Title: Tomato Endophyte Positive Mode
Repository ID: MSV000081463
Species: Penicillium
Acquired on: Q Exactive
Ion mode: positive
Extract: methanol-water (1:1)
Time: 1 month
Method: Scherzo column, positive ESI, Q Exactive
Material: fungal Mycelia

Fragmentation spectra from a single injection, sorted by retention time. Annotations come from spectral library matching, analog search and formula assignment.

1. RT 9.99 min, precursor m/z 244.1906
strong (>30%): 226.1804 [C13H24NO2+] 180.1748 [C12H22N+]
medium (5-30%): 181.1585 [C12H21O+] 173.1327 [C13H17+] 163.1483 [C12H19+] 121.1014 [C9H13+] 107.0856 [C8H11+] 97.1015 [C7H13+] 95.0857 [C7H11+] 93.0699 [C7H9+] 84.0809 [C5H10N+] 83.0858 [C6H11+] 81.0701 [C6H9+] 70.0655 [C4H8N+]
weak (<5%): 198.1856 [C12H24NO+] 138.1274 100.0758 97.0648
Call: C13H26NO3+; most likely C13H25NO3 as [M+H]+. No structure assigned. Class: Fatty Acyls. Confidence 0.97.
Ranked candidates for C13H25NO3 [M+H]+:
13-amino-13-oxotridecanoic acid, NC(=O)CCCCCCCCCCCC(=O)O (in silico) (0.21)
not listed (0.79)

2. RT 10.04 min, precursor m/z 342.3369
strong (>30%): 342.3372 [C21H44NO2+ precursor] 324.3262 [C21H42NO+]
medium (5-30%): 313.1374 240.1021 109.1011 [C8H13+] 95.0856 [C7H11+] 81.0702 [C6H9+] 72.0812 [C4H10N+]
weak (<5%): 304.1318 231.1379 202.0503 123.1169 97.1014 83.0858 [C6H11+]
Call: C21H44NO2+; most likely C21H43NO2 as [M+H]+. No structure assigned. Confidence 0.92.

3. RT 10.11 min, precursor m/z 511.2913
strong (>30%): 412.2232 [C23H30N3O4+] 228.1385 [C15H18NO+] 148.0758 [C9H10NO+] 72.0811 [C4H10N+]
medium (5-30%): 511.2937 [C28H39N4O5+ precursor] 483.2974 [C27H39N4O4+] 384.2283 [C22H30N3O3+] 355.2017 [C21H27N2O3+] 327.2066 [C20H27N2O2+] 313.1541 [C18H21N2O3+] 299.2113 [C19H27N2O+] 285.1597 [C17H21N2O2+] 256.1650 [C12H22N3O3+] 240.1384 [C16H18NO+] 211.1122 [C15H15O+] 199.1120 [C14H15O+] 157.0974 [C7H13N2O2+] 129.1023 [C6H13N2O+]
Call: C28H39N4O5+; most likely C28H38N4O5 as [M+H]+. No structure assigned. Class: Carboxylic acids and derivatives. Confidence 0.96.

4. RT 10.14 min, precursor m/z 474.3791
strong (>30%): 474.3790 [C26H52NO6+ precursor] 456.3686 [C26H50NO5+] 438.3579 [C26H48NO4+] 336.3260 [C22H42NO+]
medium (5-30%): 420.3472 [C26H46NO3+] 378.3373 [C24H44NO2+] 294.3152 [C20H40N+] 188.0925 [C8H14NO4+] 170.0809 [C8H12NO3+] 144.0657 [C6H10NO3+] 109.1013 [C8H13+] 97.1011 [C7H13+] 97.0285 [C5H5O2+] 95.0856 [C7H11+] 86.0601 [C4H8NO+] 84.0446 [C4H6NO+] 83.0857 [C6H11+] 81.0701 [C6H9+]
Call: C26H52NO6+; most likely C26H51NO6 as [M+H]+. No structure assigned. Confidence 0.79.

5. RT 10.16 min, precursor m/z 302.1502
strong (>30%): 284.1390 [C16H18N3O2+] 246.0889 214.1229 [C14H16NO+] 185.0710 [C11H9N2O+] 158.0602 [C10H8NO+]
medium (5-30%): 302.1485 [C16H20N3O3+ precursor] 266.2841 242.1174 [C15H16NO2+] 241.1333 [C15H17N2O+] 229.0604 [C12H9N2O3+] 200.1070 [C13H14NO+] 198.1278 [C14H16N+] 190.1227 [C12H16NO+] 172.0758 [C11H10NO+] 160.0761 [C10H10NO+] 157.0758 [C10H9N2+] 145.0524 [C9H7NO+•] 130.0652 [C9H8N+]
Call: C16H20N3O3+; most likely C16H19N3O3 as [M+H]+. No structure assigned. Confidence 0.94.

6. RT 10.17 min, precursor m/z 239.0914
strong (>30%): 239.0914 [C12H15O5+ precursor] 221.0811 [C12H13O4+] 193.0860 [C11H13O3+]
medium (5-30%): 161.0599 [C10H9O2+] 133.0648 [C9H9O+] 105.0700 [C8H9+]
weak (<5%): 206.0574 189.0547 [C11H9O3+] 188.0470 178.0626 160.0520
Call: C12H15O5+; most likely C12H14O5 as [M+H]+. No structure assigned. Confidence 0.98.
Ranked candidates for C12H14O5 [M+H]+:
COc1cc2c(c(O)c1OC)C(=O)OC(C)C2 (0.17)
COc1cc2c(c(OC)c1O)C(=O)OC(C)C2 (in silico) (0.07)
not listed (0.76)

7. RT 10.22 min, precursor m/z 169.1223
strong (>30%): 151.1119 [C10H15O+] 133.1013 [C10H13+] 123.0805 [C8H11O+] 109.1013 [C8H13+] 109.0649 [C7H9O+] 107.0856 [C8H11+] 105.0700 [C8H9+] 81.0701 [C6H9+]
medium (5-30%): 169.1222 [C10H17O2+ precursor] 123.1168 [C9H15+] 111.0442 [C6H7O2+] 95.0858 [C7H11+] 93.0699 [C7H9+] 91.0543 [C7H7+] 79.0545 [C6H7+]
weak (<5%): 127.0754 95.0493 83.0492 [C5H7O+]
Call: Ion formula C10H17O2+; adduct and structure open. Class: Lactones. Confidence 1.00.

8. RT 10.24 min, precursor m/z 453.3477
strong (>30%): 175.1231 [C11H15N2+]
medium (5-30%): 279.2316 [C18H31O2+] 95.0856 [C7H11+] 81.0701 [C6H9+]
weak (<5%): 137.1326 123.1169 109.1013 [C8H13+] 107.0856
Call: Best ion formula, uncertain: C29H45N2O2+. Confidence 0.82.

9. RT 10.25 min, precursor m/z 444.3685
strong (>30%): 444.3686 [C25H50NO5+ precursor] 426.3582 [C25H48NO4+] 408.3474 [C25H46NO3+]
medium (5-30%): 390.3361 [C25H44NO2+] 336.3265 [C22H42NO+] 324.3260 [C21H42NO+] 294.3152 [C20H40N+] 282.3157 [C19H40N+] 158.0815 [C7H12NO3+] 140.0704 [C7H10NO2+] 114.0550 [C5H8NO2+] 97.1012 [C7H13+] 97.0285 [C5H5O2+] 95.0856 [C7H11+] 86.0602 [C4H8NO+] 83.0857 [C6H11+] 81.0701 [C6H9+] 72.0448 [C3H6NO+]
Call: C25H50NO5+; most likely C25H49NO5 as [M+H]+. No structure assigned. Confidence 0.77.
Ranked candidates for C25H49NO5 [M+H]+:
CCCCCCCCC=CCCCCCCCCCNC(C=O)C(O)C(O)C(O)CO (in silico) (0.14)
CCCCCCCCC=CCCCCCCCCN(C)C1C(O)OC(CO)C(O)C1O (0.03)
not listed (0.83)

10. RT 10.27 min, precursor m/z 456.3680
strong (>30%): 456.3688 [C26H50NO5+ precursor] 438.3582 [C26H48NO4+] 336.3261 [C22H42NO+]
medium (5-30%): 420.3484 [C26H46NO3+] 378.3379 [C24H44NO2+] 294.3152 [C20H40N+] 170.0816 [C8H12NO3+] 144.0657 [C6H10NO3+] 109.1013 [C8H13+] 97.1013 [C7H13+] 97.0285 [C5H5O2+] 95.0856 [C7H11+] 86.0602 [C4H8NO+] 83.0858 [C6H11+] 81.0701 [C6H9+] 70.0655 [C4H8N+]
weak (<5%): 188.0920 [C8H14NO4+] 123.1171 [C9H15+]
Call: Ion formula C26H50NO5+; adduct and structure open. Confidence 0.95.

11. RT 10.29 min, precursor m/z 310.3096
strong (>30%): 310.3099 [C20H40NO+ precursor] 292.2996 [C20H38N+]
medium (5-30%): 222.2219 [C15H28N+] 135.1169 [C10H15+] 123.1168 [C9H15+] 121.1013 [C9H13+] 109.1013 [C8H13+] 107.0856 [C8H11+] 97.1013 [C7H13+] 95.0856 [C7H11+] 93.0700 [C7H9+] 84.0810 [C5H10N+] 83.0856 [C6H11+] 81.0701 [C6H9+] 79.0544 [C6H7+] 70.0654 [C4H8N+]
weak (<5%): 149.1325 [C11H17+] 137.1320
Call: Ion formula C20H40NO+; adduct and structure open. Confidence 0.99.

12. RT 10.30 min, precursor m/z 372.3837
strong (>30%): 372.3839 [C23H50NO2+ precursor] 354.3734 [C23H48NO+] 336.3623 [C23H46N+]
medium (5-30%): 109.1012 [C8H13+] 97.1012 [C7H13+] 95.0855 [C7H11+] 83.0857 [C6H11+] 81.0701 [C6H9+] 70.0655 [C4H8N+]
weak (<5%): 123.1170 111.1167 71.0858
Call: C23H50NO2+; most likely C23H49NO2 as [M+H]+. No structure assigned. Confidence 0.99.

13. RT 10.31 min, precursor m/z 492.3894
strong (>30%): 474.3792 [C26H52NO6+] 456.3688 [C26H50NO5+] 354.3371 [C22H44NO2+]
medium (5-30%): 492.3906 [C26H54NO7+ precursor] 438.3585 [C26H48NO4+] 396.3478 [C24H46NO3+] 336.3262 312.3258 [C20H42NO+] 306.3150 294.3150 [C20H40N+] 144.0656 [C6H10NO3+] 102.0550 [C4H8NO2+] 97.0285 [C5H5O2+] 95.0856 [C7H11+] 86.0601 [C4H8NO+] 84.0446 [C4H6NO+] 81.0701 [C6H9+] 74.0603 [C3H8NO+]
Call: C26H54NO7+; most likely C26H53NO7 as [M+H]+. No structure assigned. Confidence 0.97.

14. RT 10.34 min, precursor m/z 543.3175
strong (>30%): 246.1488 [C15H20NO2+] 148.0757 [C9H10NO+] 72.0811 [C4H10N+]
medium (5-30%): 497.3119 [C28H41N4O4+] 454.2701 [C26H36N3O4+] 444.2494 [C24H34N3O5+] 426.2370 [C24H32N3O4+] 355.2021 [C21H27N2O3+] 345.1813 [C19H25N2O4+] 327.2072 [C20H27N2O2+] 327.1699 [C19H23N2O3+] 317.1858 [C18H25N2O3+] 299.1750 [C18H23N2O2+] 272.1643 [C17H22NO2+] 228.1384 [C15H18NO+] 171.1491 [C9H19N2O+] 171.1130 [C8H15N2O2+] 143.1179 [C7H15N2O+]
Call: C29H43N4O6+; most likely C29H42N4O6 as [M+H]+. No structure assigned. Class: Carboxylic acids and derivatives. Confidence 0.95.

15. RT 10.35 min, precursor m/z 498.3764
strong (>30%): 498.3766 [C26H53NNaO6+ precursor] 378.3347 [C22H45NNaO2+]
medium (5-30%): 462.3558 408.3451 [C23H47NNaO3+] 336.3234 [C20H43NNaO+] 143.0315 [C4H8NaO4+]
weak (<5%): 480.3645 194.0784 113.0207 95.0103
Call: C26H53NNaO6+; most likely C26H53NO6 as [M+Na]+. No structure assigned. This ion alone may not settle the call. Confidence 0.91.

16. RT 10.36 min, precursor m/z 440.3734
strong (>30%): 440.3737 [C26H50NO4+ precursor] 422.3630 [C26H48NO3+] 97.0285 [C5H5O2+]
medium (5-30%): 410.3622 [C25H48NO3+] 380.3526 [C24H46NO2+] 296.3307 [C20H42N+] 188.0921 [C8H14NO4+] 170.0812 [C8H12NO3+] 144.0656 [C6H10NO3+] 97.1012 [C7H13+] 83.0857 [C6H11+] 71.0859 [C5H11+]
weak (<5%): 336.3259 [C22H42NO+] 140.0704 [C7H10NO2+] 126.0550 [C6H8NO2+] 111.1169 [C8H15+] 100.0394 [C4H6NO2+] 84.0445 [C4H6NO+]
Call: Best ion formula, uncertain: C26H50NO4+. Confidence 0.81.

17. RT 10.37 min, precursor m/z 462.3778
strong (>30%): 462.3807 [C25H52NO6+ precursor] 444.3690 [C25H50NO5+] 426.3584 [C25H48NO4+] 324.3259 [C21H42NO+] 282.3153 [C19H40N+]
medium (5-30%): 408.3476 [C25H46NO3+] 366.3375 [C23H44NO2+] 188.0920 [C8H14NO4+] 170.0813 [C8H12NO3+] 144.0657 [C6H10NO3+] 97.1013 [C7H13+] 97.0285 [C5H5O2+] 86.0602 [C4H8NO+] 83.0857 [C6H11+]
weak (<5%): 127.0390 [C6H7O3+] 85.0285 [C4H5O2+] 84.0445 [C4H6NO+] 71.0858 [C5H11+]
Call: C25H52NO6+; most likely C25H51NO6 as [M+H]+. No structure assigned. Class: Organooxygen compounds. Confidence 0.84.

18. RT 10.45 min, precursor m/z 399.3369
strong (>30%): 399.3372 [C26H43N2O+ precursor] 382.3107 [C26H40NO+] 326.2475 [C22H32NO+]
medium (5-30%): 86.0965 [C5H12N+] 84.0809 [C5H10N+]
weak (<5%): 316.2634 314.2472 [C21H32NO+] 250.0936 202.1228 [C13H16NO+] 136.0617 135.1169 121.1010 102.0549 97.0284 83.0857 81.0701
Call: Ion formula C26H43N2O+; adduct and structure open. Confidence 0.99.

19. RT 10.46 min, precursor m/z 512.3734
strong (>30%): 512.3708 [C32H50NO4+ precursor] 142.0864 [C7H12NO2+] 124.0758 [C7H10NO+]
medium (5-30%): 480.3485 [C31H46NO3+] 392.3076 [C28H40O+•] 160.0428 143.0944 106.0653 [C7H8N+] 96.0808 [C6H10N+] 87.0442 [C4H7O2+] 84.0809 [C5H10N+]
weak (<5%): 409.3099 114.0373 98.0964 83.0857 81.0701 [C6H9+] 72.0811 70.0655
Call: Best ion formula, uncertain: C32H50NO4+. Confidence 0.55.

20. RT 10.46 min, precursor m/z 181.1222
strong (>30%): 181.1224 [C11H17O2+ precursor] 135.1169 [C10H15+]
medium (5-30%): 163.1119 [C11H15O+] 145.1012 [C11H13+] 139.0754 [C8H11O2+] 121.1012 [C9H13+] 116.9720 107.0856 [C8H11+] 95.0856 [C7H11+] 93.0699 [C7H9+]
weak (<5%): 153.1275 [C10H17O+] 125.0597 [C7H9O2+] 123.0804 [C8H11O+] 121.0650 [C8H9O+] 119.0856 [C9H11+] 111.0442 [C6H7O2+] 81.0701 [C6H9+] 79.0544 [C6H7+]
Call: [M+H]+, C11H16O2, CC1(C)CCCC2(C)OC(=O)C=C12, Dihydroactinidiolide [level 2] No standard was run, so an isomer is possible. Class: Benzofurans.
